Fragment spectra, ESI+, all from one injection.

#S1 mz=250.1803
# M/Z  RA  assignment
86.0966  0.83  C5H12N+
91.0544  0.04  C7H7+
95.0489  0.03
95.0856  0.05  C7H11+
107.0855  0.05  C8H11+
123.0805  0.03
127.0757  0.03
129.0547  0.03
135.0804  0.25  C9H11O+
157.0496  0.04
161.0809  0.05
165.0912  0.79  C10H13O2+
175.0602  0.06
250.1804  1.00  precursor
Assignment: Likely formula C15H23NO2 ([M+H]+, ion C15H24NO2+). It comes off at 4.0 min.

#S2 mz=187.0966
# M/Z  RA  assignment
79.0544  0.14  C6H7+
81.0701  0.27  C6H9+
93.0700  0.02
95.0856  0.41  C7H11+
105.0699  0.14  C8H9+
109.0647  0.03
109.1013  0.04
111.0806  0.02
123.0805  1.00  C8H11O+
141.0911  0.19  C8H13O2+
151.0754  0.21  C9H11O2+
151.1117  0.04
169.0860  0.10  C9H13O3+
187.0975  0.09  precursor
Assignment: Composition C9H15O4+; not identified further. It comes off at 4.1 min.

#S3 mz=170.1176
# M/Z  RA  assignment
79.0544  0.43  C6H7+
81.0701  0.15  C6H9+
83.0857  0.60  C6H11+
93.0699  0.21  C7H9+
97.1012  1.00  C7H13+
100.1121  0.14  C6H14N+
107.0855  0.93  C8H11+
124.1121  0.49  C8H14N+
125.0961  0.93  C8H13O+
135.0804  0.44  C9H11O+
142.1227  0.35  C8H16NO+
152.1070  0.15  C9H14NO+
153.0911  0.19  C9H13O2+
170.1176  0.65  precursor
Assignment: Composition C9H16NO2+; not identified further. It comes off at 4.0 min.

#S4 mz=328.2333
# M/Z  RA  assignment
87.0445  0.05  C4H7O2+
89.0598  1.00  C4H9O2+
103.0754  0.17  C5H11O2+
133.0860  0.42  C6H13O3+
147.1018  0.13  C7H15O3+
151.0970  0.05  C6H15O4+
177.1123  0.14  C8H17O4+
191.1287  0.05
195.1226  0.16  C8H19O5+
209.1387  0.03
253.1638  0.08
293.1392  0.04
311.1492  0.04
311.2068  0.30  C14H31O7+
Assignment: Likely formula C14H30O7 ([M+NH4]+, ion C14H34NO7+). Likely class: Organooxygen compounds. It comes off at 4.0 min.
Possible structures for C14H30O7 [M+NH4]+ (probability): OCCCOCCOCCOCCOCCOCCCO 0.10 | OCCCOCCCOCCOCCOCCOCCO (in silico) 0.05 | CC(O)COC(C)COCCOCCOCCOCCO (in silico) 0.04 | not listed 0.81

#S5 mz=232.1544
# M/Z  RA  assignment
95.0492  0.86  C6H7O+
95.0856  1.00  C7H11+
109.0648  0.51  C7H9O+
109.1014  0.41  C8H13+
123.0803  0.42  C8H11O+
137.0599  0.42  C8H9O2+
141.0910  0.85  C8H13O2+
155.0704  0.78  C8H11O3+
159.1017  0.49  C8H15O3+
169.0864  0.73  C9H13O3+
179.1070  0.75  C11H15O2+
197.1182  0.97  C11H17O3+
215.0919  0.52
215.1285  0.71  C11H19O4+
Assignment: Composition C11H22NO4+; not identified further. It comes off at 3.9 min.

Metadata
Source given for the study: environmental samples
Mass spectrometer: Q Exactive
Study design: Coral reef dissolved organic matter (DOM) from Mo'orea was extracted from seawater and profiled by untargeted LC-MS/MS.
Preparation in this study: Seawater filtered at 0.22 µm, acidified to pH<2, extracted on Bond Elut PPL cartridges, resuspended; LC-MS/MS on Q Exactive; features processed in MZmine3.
Method: Q Exactive LC-MS/MS, PPL extract
Material: seawater DOM (PPL extract)
Setting: coral reef, Mo'orea
Project: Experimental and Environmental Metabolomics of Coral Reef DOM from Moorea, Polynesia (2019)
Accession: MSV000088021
